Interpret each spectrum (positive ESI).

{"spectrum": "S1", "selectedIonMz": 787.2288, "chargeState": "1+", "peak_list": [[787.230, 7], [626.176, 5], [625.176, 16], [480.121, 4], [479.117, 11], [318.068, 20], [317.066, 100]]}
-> Composition C34H43O21+; not identified further. Class: Flavonoids. Estimated probability 1.00. It comes off at 4.2 min.
Candidates, with the chance of each: 0.12 COc1cc(-c2oc3cc(OC4OC(COC5OC(C)C(O)C(O)C5O)C(O)C(O)C4O)cc(O)c3c(=O)c2OC2OC(CO)C(O)C(O)C2O)ccc1O as [M+H]+ | 0.08 COc1cc(-c2oc3cc(OC4OC(CO)C(O)C(O)C4O)cc(O)c3c(=O)c2OC2OC(COC3OC(C)C(O)C(O)C3O)C(O)C(O)C2O)ccc1O as [M+H]+ | 0.07 COc1ccc(-c2oc3cc(OC4OC(CO)C(O)C(O)C4O)cc(O)c3c(=O)c2OC2OC(COC3OC(C)C(O)C(O)C3O)C(O)C(O)C2O)cc1O as [M+H]+ | 0.07 COc1cc(-c2[o+]c3cc(O)cc(OC4OC(CO)C(O)C(O)C4O)c3cc2OC2OC(COC3OC(C)C(O)C(O)C3O)C(O)C(O)C2O)cc(O)c1O as [M]+ | 0.66 not listed
Peak formulas, by exact mass: 317.066 C16H13O7+ | 479.117 C22H23O12+ | 625.176 C28H33O16+ | 787.230 C34H43O21+ precursor

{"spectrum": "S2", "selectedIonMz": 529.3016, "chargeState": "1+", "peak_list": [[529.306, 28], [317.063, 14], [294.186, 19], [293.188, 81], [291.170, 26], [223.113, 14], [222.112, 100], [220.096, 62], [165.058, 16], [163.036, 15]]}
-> Ion C28H41N4O6+, likely [M+H]+ of C28H40N4O6; structure open. Class: Phenols. Estimated probability 0.93. It comes off at 4.3 min.
Peak formulas, by exact mass: 163.036 C4H7N2O5+ | 165.058 C12H7N+• | 220.096 C12H14NO3+ | 222.112 C12H16NO3+ | 291.170 C16H23N2O3+ | 294.186 C20H24NO+ | 317.063 C14H11N3O6+• | 529.306 C28H41N4O6+ precursor

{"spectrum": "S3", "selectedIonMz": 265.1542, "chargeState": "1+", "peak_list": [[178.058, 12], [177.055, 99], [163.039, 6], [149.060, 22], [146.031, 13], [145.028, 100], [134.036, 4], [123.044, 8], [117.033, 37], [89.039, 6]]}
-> [M+H]+ of Feruloylputrescine (C14H20N2O3); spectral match. COc1cc(C=CC(=O)NCCCCN)ccc1O. Class: Phenylpropanoids and polyketides > Cinnamic acids and derivatives. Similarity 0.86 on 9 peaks. It comes off at 4.3 min.
Peak formulas, by exact mass: 89.039 C7H5+ | 117.033 C8H5O+ | 145.028 C9H5O2+ | 149.060 C9H9O2+ from *C=Cc1ccc(O)c(OC)c1 | 163.039 C9H7O3+ caffeoyl acylium | 177.055 C10H9O3+ feruloyl acylium

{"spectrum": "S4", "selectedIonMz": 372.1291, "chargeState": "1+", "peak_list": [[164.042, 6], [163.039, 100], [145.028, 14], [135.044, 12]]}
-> Ion C16H22NO9+, likely [M+NH4]+ of C16H18O9; structure open. Class: Cinnamic acids and derivatives. Estimated probability 1.00. It comes off at 4.5 min.
Peak formulas, by exact mass: 135.044 C8H7O2+ | 145.028 C9H5O2+ | 163.039 C9H7O3+

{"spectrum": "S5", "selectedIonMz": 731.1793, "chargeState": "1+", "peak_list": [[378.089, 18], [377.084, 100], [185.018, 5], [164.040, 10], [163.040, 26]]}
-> Composition C32H36NaO18+; not identified further. Class: Organooxygen compounds. Estimated probability 1.00. It comes off at 4.5 min.
Peak formulas, by exact mass: 163.040 C9H7O3+

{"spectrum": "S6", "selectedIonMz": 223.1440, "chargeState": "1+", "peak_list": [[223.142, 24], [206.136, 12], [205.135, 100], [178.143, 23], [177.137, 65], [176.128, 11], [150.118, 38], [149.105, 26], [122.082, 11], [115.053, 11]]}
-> Composition C12H19N2O2+; not identified further. Estimated probability 0.92. It comes off at 4.6 min.
Peak formulas, by exact mass: 115.053 C9H7+ | 177.137 C11H17N2+ (loss of CH2O2) | 205.135 C12H17N2O+ (loss of H2O) | 223.142 C12H19N2O2+ precursor

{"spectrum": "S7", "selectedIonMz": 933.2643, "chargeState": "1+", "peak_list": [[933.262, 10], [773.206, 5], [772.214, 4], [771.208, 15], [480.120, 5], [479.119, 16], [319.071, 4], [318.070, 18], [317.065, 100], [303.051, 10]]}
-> Putatively Petunidin-3-coumaroyl rutinoside-5-glucoside (C43H49O23, [M]+): C(=Cc1ccc(O)cc1)C(=O)OC1C(C)OC(OCC2OC(Oc3cc4c(OC5OC(CO)C(O)C(O)C5O)cc(O)cc4[o+]c3-c3cc(O)c(O)c(OC)c3)C(O)C(O)C2O)C(O)C1O Stereochemistry is not determined. (Phenylpropanoids and polyketides > Flavonoids). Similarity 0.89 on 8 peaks. It comes off at 4.7 min.
Peak formulas, by exact mass: 317.065 C16H13O7+ | 479.119 C22H23O12+ | 771.208 C37H39O18+ | 933.262 C43H49O23+ precursor

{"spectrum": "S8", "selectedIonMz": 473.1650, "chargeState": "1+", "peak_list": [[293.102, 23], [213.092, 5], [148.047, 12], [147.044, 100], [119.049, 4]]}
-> Ion C21H29O12+, likely [M+H]+ of C21H28O12; structure open. Estimated probability 0.94. It comes off at 4.8 min.
Candidates for C21H28O12 [M+H]+, with the chance of each: 0.10 CC1OC(OCC2OC(O)C(O)C(O)C2O)C(O)C(O)C1OC(=O)C=Cc1ccc(O)cc1 (in silico) | 0.05 CC1OC(OCC2OC(O)C(O)C(O)C2O)C(OC(=O)C=Cc2ccc(O)cc2)C(O)C1O (in silico) | 0.85 not listed
Peak formulas, by exact mass: 119.049 C8H7O+ | 147.044 C9H7O2+ | 213.092 C14H13O2+ | 293.102 C15H17O6+

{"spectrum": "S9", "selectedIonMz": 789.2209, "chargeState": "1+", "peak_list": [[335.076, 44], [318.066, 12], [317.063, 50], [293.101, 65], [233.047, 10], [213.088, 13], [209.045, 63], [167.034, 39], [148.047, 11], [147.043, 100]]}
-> Ion C37H41O19+, likely [M+H]+ of C37H40O19; structure open. Class: Flavonoids. Estimated probability 0.97. It comes off at 5.1 min.
Peak formulas, by exact mass: 147.043 C9H7O2+ | 167.034 C8H7O4+ | 209.045 C10H9O5+ | 293.101 C15H17O6+ | 317.063 C16H13O7+ | 335.076 C16H15O8+

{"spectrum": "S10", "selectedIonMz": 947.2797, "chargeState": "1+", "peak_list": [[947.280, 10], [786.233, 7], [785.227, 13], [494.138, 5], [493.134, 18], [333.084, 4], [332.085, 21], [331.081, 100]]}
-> Composition C44H51O23+; not identified further. Class: Flavonoids. Estimated probability 0.99. It comes off at 5.2 min.
Peak formulas, by exact mass: 331.081 C17H15O7+ | 493.134 C23H25O12+ | 785.227 C38H41O18+ | 947.280 C44H51O23+ precursor

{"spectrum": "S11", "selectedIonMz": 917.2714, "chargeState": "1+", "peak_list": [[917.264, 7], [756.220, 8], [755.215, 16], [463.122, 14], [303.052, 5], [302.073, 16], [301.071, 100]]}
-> [M]+ of C43H49O22; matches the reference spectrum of COc1cc(-c2[o+]c3cccc(OC4OC(CO)C(O)C(O)C4O)c3cc2OC2OC(COC3OC(C)C(OC(=O)C=Cc4ccc(O)cc4)C(O)C3O)C(O)C(O)C2O)cc(O)c1O. Regioisomers cannot be ruled out by MS2. It comes off at 5.2 min.
Peak formulas, by exact mass: 301.071 C16H13O6+ | 463.122 C22H23O11+ | 755.215 C37H39O17+ | 917.264 C43H49O22+ precursor

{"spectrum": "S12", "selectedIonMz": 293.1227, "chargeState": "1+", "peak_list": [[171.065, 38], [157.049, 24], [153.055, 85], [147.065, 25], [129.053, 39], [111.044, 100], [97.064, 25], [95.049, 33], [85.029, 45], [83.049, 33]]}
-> Composition C12H21O8+; not identified further. Estimated probability 1.00. It comes off at 5.9 min.
Peak formulas, by exact mass: 83.049 C5H7O+ | 85.029 C4H5O2+ | 95.049 C6H7O+ | 97.064 C6H9O+ | 111.044 C6H7O2+ | 147.065 C6H11O4+ | 153.055 C8H9O3+ | 157.049 C7H9O4+ | 171.065 C8H11O4+

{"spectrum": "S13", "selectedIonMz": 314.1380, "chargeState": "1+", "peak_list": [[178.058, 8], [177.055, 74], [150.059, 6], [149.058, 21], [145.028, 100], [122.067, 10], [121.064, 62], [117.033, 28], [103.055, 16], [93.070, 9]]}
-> [M+H]+, C18H19NO4, COc1cc(C=CC(=O)NCCc2ccc(O)cc2)ccc1O, feruloyltyramine [level 2]. Class: Benzenoids / Phenols. It comes off at 5.9 min.
Peak formulas, by exact mass: 93.070 C7H9+ | 103.055 C8H7+ | 117.033 C8H5O+ | 121.064 C8H9O+ from *CCc1ccc(O)cc1 | 145.028 C9H5O2+ | 177.055 C10H9O3+ feruloyl acylium

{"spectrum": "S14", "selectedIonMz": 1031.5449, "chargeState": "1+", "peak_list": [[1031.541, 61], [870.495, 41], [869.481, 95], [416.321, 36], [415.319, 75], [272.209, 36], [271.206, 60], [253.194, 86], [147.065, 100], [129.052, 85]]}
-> Composition C51H83O21+; not identified further. Class: Steroids and steroid derivatives. Estimated probability 1.00. It comes off at 6.0 min.
Peak formulas, by exact mass: 147.065 C6H11O4+ | 253.194 C19H25+ | 271.206 C19H27O+ | 415.319 C27H43O3+ | 870.495 C45H74O16+• | 1031.541 C51H83O21+ precursor

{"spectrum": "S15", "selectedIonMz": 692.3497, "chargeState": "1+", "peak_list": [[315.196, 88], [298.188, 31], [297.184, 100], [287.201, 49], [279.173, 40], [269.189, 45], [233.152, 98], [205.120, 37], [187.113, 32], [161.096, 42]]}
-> Ion C32H54NO15+, likely [M+NH4]+ of C32H50O15; structure open. Class: Prenol lipids. Estimated probability 0.97. It comes off at 6.2 min.
Peak formulas, by exact mass: 161.096 C11H13O+ | 233.152 C15H21O2+ | 269.189 C19H25O+ | 279.173 C20H23O+ | 287.201 C19H27O2+ | 297.184 C20H25O2+ | 315.196 C20H27O3+

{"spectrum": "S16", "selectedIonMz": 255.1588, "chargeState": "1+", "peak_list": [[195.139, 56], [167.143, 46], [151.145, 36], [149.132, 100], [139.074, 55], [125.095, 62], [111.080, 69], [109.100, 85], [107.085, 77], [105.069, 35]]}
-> Composition C14H23O4+; not identified further. Estimated probability 1.00. It comes off at 7.2 min.
Peak formulas, by exact mass: 105.069 C8H9+ | 107.085 C8H11+ | 109.100 C8H13+ | 111.080 C7H11O+ | 125.095 C8H13O+ | 149.132 C11H17+ | 167.143 C11H19O+ (loss of C3H4O3) | 195.139 C12H19O2+ (loss of C2H4O2)

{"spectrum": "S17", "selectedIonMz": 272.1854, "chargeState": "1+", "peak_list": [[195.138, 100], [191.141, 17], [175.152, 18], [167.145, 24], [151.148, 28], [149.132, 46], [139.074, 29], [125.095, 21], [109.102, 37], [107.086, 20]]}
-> Ion C14H26NO4+, likely [M+NH4]+ of C14H22O4; structure open. Estimated probability 0.95. It comes off at 7.2 min.
Peak formulas, by exact mass: 107.086 C8H11+ | 109.102 C8H13+ | 125.095 C8H13O+ | 139.074 C8H11O2+ | 149.132 C11H17+ | 151.148 C11H19+ | 191.141 C13H19O+ (loss of CH7NO3) | 195.138 C12H19O2+ (loss of C2H7NO2)

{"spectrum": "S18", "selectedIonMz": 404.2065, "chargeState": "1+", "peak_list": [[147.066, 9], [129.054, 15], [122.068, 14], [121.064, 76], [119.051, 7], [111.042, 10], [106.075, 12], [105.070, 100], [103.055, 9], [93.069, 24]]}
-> Ion C22H30NO6+, likely [M+NH4]+ of C22H26O6; structure open. Estimated probability 0.93. It comes off at 7.5 min.
Candidates for C22H26O6 [M+NH4]+, with the chance of each: 0.47 Cc1ccc(C2OC3COC(c4ccc(C)cc4)OC3C(C(O)CO)O2)cc1 | 0.09 Cc1ccc(C2OCC(C(O)C(O)C3COC(c4ccc(C)cc4)O3)O2)cc1 | 0.04 Cc1ccccc1C1OC2COC(c3ccccc3C)OC2C(C(O)CO)O1 | 0.03 Cc1ccc(C2OCC(C3OC(c4ccc(C)cc4)OC3C(O)CO)O2)cc1 | 0.37 not listed
Peak formulas, by exact mass: 93.069 C7H9+ | 105.070 C8H9+ | 121.064 C8H9O+ | 129.054 C6H9O3+ | 147.066 C6H11O4+

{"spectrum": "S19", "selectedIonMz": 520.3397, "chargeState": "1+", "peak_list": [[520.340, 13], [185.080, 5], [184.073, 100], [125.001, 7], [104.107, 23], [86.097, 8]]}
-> Level 3: LPC 18:2 | C26H50NO7P | [M+H]+. The chain is known only by its carbons and double bonds. It comes off at 8.6 min.
Peak formulas, by exact mass: 86.097 C5H12N+ | 104.107 C5H14NO+ | 125.001 C2H6O4P+ | 184.073 C5H15NO4P+ | 185.080 C9H13O4+ | 520.340 C26H51NO7P+ precursor

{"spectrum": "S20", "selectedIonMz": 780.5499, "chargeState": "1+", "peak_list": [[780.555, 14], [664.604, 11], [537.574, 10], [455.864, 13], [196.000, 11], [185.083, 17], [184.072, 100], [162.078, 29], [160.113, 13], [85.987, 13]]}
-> PC 36:5, C44H78NO8P, [M+H]+; phosphatidylcholine by its class-specific fragments. It comes off at 10.0 min.
Peak formulas, by exact mass: 85.987 C2NO3+ | 160.113 C11H14N+ | 184.072 C5H15NO4P+ | 185.083 C12H11NO+• | 196.000 C4H7NO6P+ | 780.555 C44H79NO8P+ precursor

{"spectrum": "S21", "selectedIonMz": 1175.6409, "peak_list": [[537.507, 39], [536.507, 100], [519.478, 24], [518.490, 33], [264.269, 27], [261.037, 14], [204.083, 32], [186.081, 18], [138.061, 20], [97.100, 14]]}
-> No confident match or formula. It comes off at 10.2 min.

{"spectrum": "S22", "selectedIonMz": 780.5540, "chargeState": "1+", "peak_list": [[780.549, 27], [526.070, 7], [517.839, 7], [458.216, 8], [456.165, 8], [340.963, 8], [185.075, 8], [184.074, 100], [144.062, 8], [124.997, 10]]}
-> phosphatidylcholine; PC 36:5; C44H78NO8P; [M+H]+. It comes off at 10.6 min.

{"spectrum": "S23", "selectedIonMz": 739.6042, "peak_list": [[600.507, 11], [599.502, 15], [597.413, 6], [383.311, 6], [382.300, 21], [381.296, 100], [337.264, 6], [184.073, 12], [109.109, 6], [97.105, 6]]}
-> Not annotated. It comes off at 11.5 min.

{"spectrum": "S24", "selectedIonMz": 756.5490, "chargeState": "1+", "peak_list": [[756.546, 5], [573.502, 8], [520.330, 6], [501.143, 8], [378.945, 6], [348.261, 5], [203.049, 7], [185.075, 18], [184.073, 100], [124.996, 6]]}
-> phosphatidylcholine; PC 34:3; C42H78NO8P; [M+H]+. It comes off at 11.7 min.
Peak formulas, by exact mass: 184.073 C5H15NO4P+ | 756.546 C42H79NO8P+ precursor

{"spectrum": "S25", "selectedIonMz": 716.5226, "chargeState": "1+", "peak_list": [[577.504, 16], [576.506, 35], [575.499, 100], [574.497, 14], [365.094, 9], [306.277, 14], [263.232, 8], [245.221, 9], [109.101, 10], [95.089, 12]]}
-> Fragments are those of a phosphatidylethanolamine. Mass fits PE 34:2, C39H74NO8P, as [M+H]+. It comes off at 11.8 min.
Peak formulas, by exact mass: 109.101 C8H13+ | 306.277 C20H36NO+ | 574.497 C33H69NO4P+ | 575.499 C37H67O4+ | 576.506 C33H71NO4P+

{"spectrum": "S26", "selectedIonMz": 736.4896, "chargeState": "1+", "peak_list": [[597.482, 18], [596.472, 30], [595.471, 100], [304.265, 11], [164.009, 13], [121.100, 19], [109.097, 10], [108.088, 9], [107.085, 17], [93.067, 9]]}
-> PE 36:6, C41H70NO8P, [M+H]+; phosphatidylethanolamine by its class-specific fragments. It comes off at 12.1 min.
Peak formulas, by exact mass: 107.085 C8H11+ | 121.100 C9H13+ | 304.265 C20H34NO+ | 595.471 C39H63O4+

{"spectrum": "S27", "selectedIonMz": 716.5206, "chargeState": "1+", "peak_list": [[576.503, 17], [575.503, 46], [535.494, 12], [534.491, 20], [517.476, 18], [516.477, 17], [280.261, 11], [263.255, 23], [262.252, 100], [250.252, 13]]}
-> Level 3: PE 34:2 | C39H74NO8P | [M+H]+. It comes off at 12.5 min.
Peak formulas, by exact mass: 250.252 C17H32N+ | 262.252 C18H32N+ | 280.261 C18H34NO+ | 516.477 C34H62NO2+ | 575.503 C37H67O4+

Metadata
Species: Solanum tuberosum
Acquired on: maXis Impact
Material: potato tuber
Flesh color: Purple
Treatment: Fries
Strain: All Blue
Method: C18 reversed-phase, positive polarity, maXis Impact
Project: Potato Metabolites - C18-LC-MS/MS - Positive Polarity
